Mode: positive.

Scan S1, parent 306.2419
58.066 14 C3H8N+
81.070 2
85.028 1
91.054 54 C7H7+
92.057 1
93.070 1
95.086 2
109.101 1
121.065 2 C8H9O+
164.108 1
214.180 25 C12H24NO2+
215.184 1
260.201 1
306.242 100 precursor
Interpretation: Ion C19H32NO2+, likely [M]+ of C19H32NO2; structure open. Class: Benzene and substituted derivatives. Retention 241 s.
Candidates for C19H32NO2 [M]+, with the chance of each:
  C[N+](C)(CCCCCCCCCC(=O)O)Cc1ccccc1 (in silico) 0.21
  not listed 0.79

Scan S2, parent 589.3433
73.029 2
73.065 1
87.044 100 C4H7O2+
88.047 2
89.060 29 C4H9O2+
113.060 1
115.075 5 C6H11O2+
131.070 4
133.086 15
177.112 3
219.123 1
Interpretation: Composition C26H53O14+; not identified further. Retention 202 s.

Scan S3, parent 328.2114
60.081 10 C3H10N+
67.054 3
70.065 4
79.054 3
85.028 100 C4H5O2+
86.096 8 C5H12N+
89.060 35
107.085 7 C8H11+
133.086 17
144.102 6 C7H14NO2+
145.049 18 C6H9O4+
177.112 3
201.138 14
328.210 33 precursor
Interpretation: [M+H]+ of CAR 10:2;O, C17H29NO5 (rule-based lipid annotation). Retention 209 s.

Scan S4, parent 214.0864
56.965 11
70.065 9
84.960 19
86.096 10
154.065 41 C11H8N+
168.081 100 C12H10N+
169.089 8
170.096 7 C12H12N+
172.076 8 C11H10NO+
176.938 10
189.043 11
196.076 10 C13H10NO+
207.054 8
214.088 21 precursor
Interpretation: Composition C13H12NO2+; not identified further. Retention 103 s.

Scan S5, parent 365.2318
81.070 18 C6H9+
105.070 17 C8H9+
119.085 12 C9H11+
126.055 11
138.055 11
145.101 7 C11H13+
147.117 100 C11H15+
251.179 17 C19H23+
269.190 30 C19H25O+
293.189 8 C21H25O+
311.200 17 C21H27O2+
329.211 32 C21H29O3+
347.222 24 C21H31O4+
365.232 10 precursor
Interpretation: Composition C21H33O5+; not identified further. Retention 164 s.

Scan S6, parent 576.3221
87.044 18 C4H7O2+
89.060 100 C4H9O2+
99.044 23 C5H7O2+
101.023 5 C4H5O3+
101.060 21 C5H9O2+
117.055 5 C5H9O3+
133.086 50
145.050 71 C6H9O4+
177.112 12 C8H17O4+
189.076 14 C8H13O5+
233.102 17 C10H17O6+
277.128 7 C12H21O7+
337.169 23
337.670 5
Interpretation: Ion C24H50NO14+, likely [M+NH4]+ of C24H46O14; structure open. Retention 187 s.
Candidates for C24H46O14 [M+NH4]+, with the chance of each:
  O=C(O)CCC(=O)OCCOCCOCCOCCOCCOCCOCCOCCOCCOCCO (in silico) 0.16
  not listed 0.84

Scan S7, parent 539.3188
70.065 73 C4H8N+
72.081 17 C4H10N+
86.097 10 C5H12N+
116.071 37 C5H10NO2+
141.102 7 C7H13N2O+
169.097 8 C8H13N2O2+
183.149 96 C10H19N2O+
186.124 41 C8H16N3O2+
211.144 100 C11H19N2O2+
212.147 7
214.119 19 C9H16N3O3+
311.171 9 C14H23N4O4+
326.207 47 C16H28N3O4+
479.247 26
Interpretation: Ion C25H43N6O7+, likely [M+H]+ of C25H42N6O7; structure open. Class: Polypeptides. Retention 180 s.
Candidates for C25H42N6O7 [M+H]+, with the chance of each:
  CCC(C)C(NC(=O)C1CCCN1C(=O)C(NC(=O)C(N)CC(N)=O)C(C)C)C(=O)N1CCCC1C(=O)O (in silico) 0.08
  CC(C)CC(NC(=O)C1CCCN1C(=O)C(NC(=O)C(N)CC(N)=O)C(C)C)C(=O)N1CCCC1C(=O)O (in silico) 0.05
  not listed 0.87

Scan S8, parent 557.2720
70.065 76 C4H8N+
89.060 3
116.071 21 C5H10NO2+
127.087 66 C6H11N2O+
129.102 4
130.065 12 C9H8N+
155.082 71 C7H11N2O2+
159.092 48 C10H11N2+
170.060 4
213.123 100 C10H17N2O3+
214.127 4
266.092 3
270.145 42 C12H20N3O4+
327.145 4
Interpretation: Ion C27H37N6O7+, likely [M+H]+ of C27H36N6O7; structure open. Class: Polypeptides. Retention 154 s.
Candidates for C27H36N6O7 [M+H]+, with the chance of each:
  CC(O)C(NC(=O)C(N)Cc1c[nH]c2ccccc12)C(=O)NCC(=O)N1CCCC1C(=O)N1CCCC1C(=O)O (in silico) 0.22
  not listed 0.78

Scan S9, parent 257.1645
84.960 1
86.096 3
89.060 1
91.054 1
93.070 4 C7H9+
103.054 1
121.065 100 C8H9O+
122.068 4
137.107 29 C8H13N2+
138.111 1
234.951 4
257.165 17 precursor
Interpretation: Composition C16H21N2O+; not identified further. Retention 115 s.

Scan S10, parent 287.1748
81.070 6 C6H9+
85.028 13 C4H5O2+
91.054 5 C7H7+
103.054 4 C8H7+
122.096 94 C8H12N+
123.092 42 C7H11N2+
124.112 7 C8H14N+
132.081 4 C9H10N+
137.107 18 C8H13N2+
138.115 44
139.123 13 C8H15N2+
259.144 7 C15H19N2O2+
272.151 7
287.175 100 precursor
Interpretation: Ion C17H23N2O2+, likely [M+H]+ of C17H22N2O2; structure open. Retention 226 s.

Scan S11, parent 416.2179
72.081 13 C4H10N+
89.060 27
133.086 12
136.076 8 C8H10NO+
166.086 9 C9H12NO2+
193.097 50 C10H13N2O2+
205.097 9 C11H13N2O2+
249.160 26 C14H21N2O2+
293.149 17 C15H21N2O4+
294.157 100 C15H22N2O4+•
295.160 7
299.138 5 C17H19N2O3+
317.149 12 C17H21N2O4+
416.218 62 precursor
Interpretation: Tentative composition C22H30N3O5+. Another ion of the same compound would help confirm this. Retention 206 s.

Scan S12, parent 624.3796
69.034 4
73.029 5 C3H5O2+
73.065 5 C4H9O+
87.044 100 C4H7O2+
89.060 52 C4H9O2+
95.049 5 C6H7O+
113.060 23 C6H9O2+
117.091 4 C6H13O2+
129.055 4 C6H9O3+
131.070 12 C6H11O3+
133.086 30
157.086 4 C8H13O3+
177.112 7 C8H17O4+
447.348 4
Interpretation: Composition C26H58NO15+; not identified further. Another ion of the same compound would help confirm this. Retention 175 s.

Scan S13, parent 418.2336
72.081 17 C4H10N+
166.086 15 C9H12NO2+
193.097 47 C10H13N2O2+
205.097 8 C11H13N2O2+
247.144 7 C14H19N2O2+
249.159 31 C14H21N2O2+
273.159 4 C16H21N2O2+
275.138 7 C15H19N2O3+
293.149 20 C15H21N2O4+
294.157 100 C15H22N2O4+•
295.160 9
301.154 9 C17H21N2O3+
319.165 19 C17H23N2O4+
418.233 51 precursor
Interpretation: Best formula C22H31N3O5 as [M+H]+; not identified further. Retention 208 s.

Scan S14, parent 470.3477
89.060 54
95.086 19 C7H11+
133.086 27
145.102 24 C11H13+
169.101 25 C13H13+
251.179 100 C19H23+
273.185 21
287.200 20
299.200 19
345.258 19
363.268 43
381.279 84 C26H37O2+
399.290 52 C26H39O3+
417.300 39 C26H41O4+
Interpretation: Ion C26H48NO6+, likely [M+NH4]+ of C26H44O6; structure open. Class: Steroids and steroid derivatives. Retention 246 s.
Candidates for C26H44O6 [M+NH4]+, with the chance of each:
  CCC1C(O)C2C(CC(O)C3(C)C2CC(O)C3C(C)CCC(=O)O)C2(C)CCC(O)CC12 0.09
  CC(C=CC(C)C1CC(O)C2C1(C)CCC1C3(C)CCC(O)C(O)C3C(O)CC12O)CO 0.03
  not listed 0.88

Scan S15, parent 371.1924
70.065 17 C4H8N+
72.081 13 C4H10N+
87.055 29 C3H7N2O+
89.060 100 C4H9O2+
103.039 18 C4H7O3+
114.091 28 C6H12NO+
116.071 31 C5H10NO2+
133.086 57
142.086 17 C7H12NO2+
195.076 15 C9H11N2O3+
196.061 27 C9H10NO4+
213.087 11 C9H13N2O4+
229.036 35
343.104 27
Interpretation: Ion C16H27N4O6+, likely [M+H]+ of C16H26N4O6; structure open. Retention 99 s.
Candidates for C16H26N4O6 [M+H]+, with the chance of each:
  CC(=O)NC(C(=O)NC(CC(N)=O)C(=O)N1CCCC1C(=O)O)C(C)C (in silico) 0.12
  not listed 0.88

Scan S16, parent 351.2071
89.060 1
91.054 1
93.070 2 C7H9+
103.054 1
111.092 10 C6H11N2+
121.065 29 C8H9O+
122.068 1
164.070 1
202.107 1
231.149 27 C14H19N2O+
232.152 2
351.207 100 precursor
Interpretation: Composition C22H27N2O2+; not identified further. Retention 205 s.

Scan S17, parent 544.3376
83.060 2 C4H7N2+
87.044 2
89.060 4
95.060 3 C5H7N2+
110.071 82 C5H8N3+
133.086 2
156.077 100 C6H10N3O2+
157.081 2
227.143 2 C16H19O+
335.236 2 C24H31O+
480.322 2 C29H42N3O3+
508.317 2 C30H42N3O4+
526.327 8 C30H44N3O5+
544.338 44 precursor
Interpretation: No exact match. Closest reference: His-HDCA, CC(CCC(=O)NC(Cc1c[nH]cn1)C(=O)O)C1CCC2C3CC(O)C4CC(O)CCC4(C)C3CCC12C ([M+H]+ 530.3588), shifted by +13.9793 (+O -H2). Formula C30H45N3O6, [M+H]+. Reads as CH2 oxidized to a carbonyl. Retention 229 s.

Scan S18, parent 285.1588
79.054 8 C6H7+
85.028 5 C4H5O2+
103.054 80 C8H7+
104.057 4
107.049 41 C7H7O+
121.065 3
131.049 100 C9H7O+
132.052 4
137.107 88 C8H13N2+
138.111 3
149.060 17 C9H9O2+
225.968 3
267.978 3
285.159 75 precursor
Interpretation: Composition C17H21N2O2+; not identified further. Retention 170 s.

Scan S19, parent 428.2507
70.065 100 C4H8N+
72.081 10 C4H10N+
86.097 14 C5H12N+
88.076 10 C4H10NO+
143.081 12 C6H11N2O2+
143.118 8 C7H15N2O+
169.097 12 C8H13N2O2+
169.134 8 C9H17N2O+
187.108 34 C8H15N2O3+
197.128 11 C10H17N2O2+
215.139 77 C10H19N2O3+
217.119 8 C9H17N2O4+
261.131 8
405.074 8
Interpretation: Ion C19H34N5O6+, likely [M+H]+ of C19H33N5O6; structure open. Retention 110 s.
Candidates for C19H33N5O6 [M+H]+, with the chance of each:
  CC(C)C(NC(=O)C1CCCN1C(=O)C(NC(=O)C(N)CC(N)=O)C(C)C)C(=O)O (in silico) 0.08
  CC(N)C(=O)NC(C)C(=O)NC(C)C(=O)N1CCCC1C(=O)NC(C(=O)O)C(C)C 0.05
  not listed 0.87

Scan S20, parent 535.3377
83.060 15 C4H7N2+
84.044 25 C4H6NO+
89.060 23
101.071 15 C4H9N2O+
102.055 11 C4H8NO2+
129.066 91 C5H9N2O2+
130.050 81 C5H8NO3+
147.076 100 C5H11N2O3+
209.132 11 C16H17+
227.143 14 C16H19O+
317.226 23
335.236 55
353.248 25 C24H33O2+
517.327 20 C29H45N2O6+
Interpretation: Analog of Gln-aMCA (CC(CCC(=O)NC(CCC(N)=O)C(=O)O)C1CCC2C3C(O)C(O)C4CC(O)CCC4(C)C3CCC12C); mass difference -2.0157, -H2. That gives C29H46N2O7 ([M+H]+). Likely change: two fewer hydrogens (one more ring or double bond). The scaffold is a hypothesis. Retention 238 s.

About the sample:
Source: Homo sapiens
MS platform: Q Exactive
Study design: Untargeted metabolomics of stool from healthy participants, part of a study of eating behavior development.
Clinical group: healthy
Method: C18 RP-UHPLC, Q Exactive, positive mode
Extract: ethanol-water (9:1)
Material: stool
Dataset: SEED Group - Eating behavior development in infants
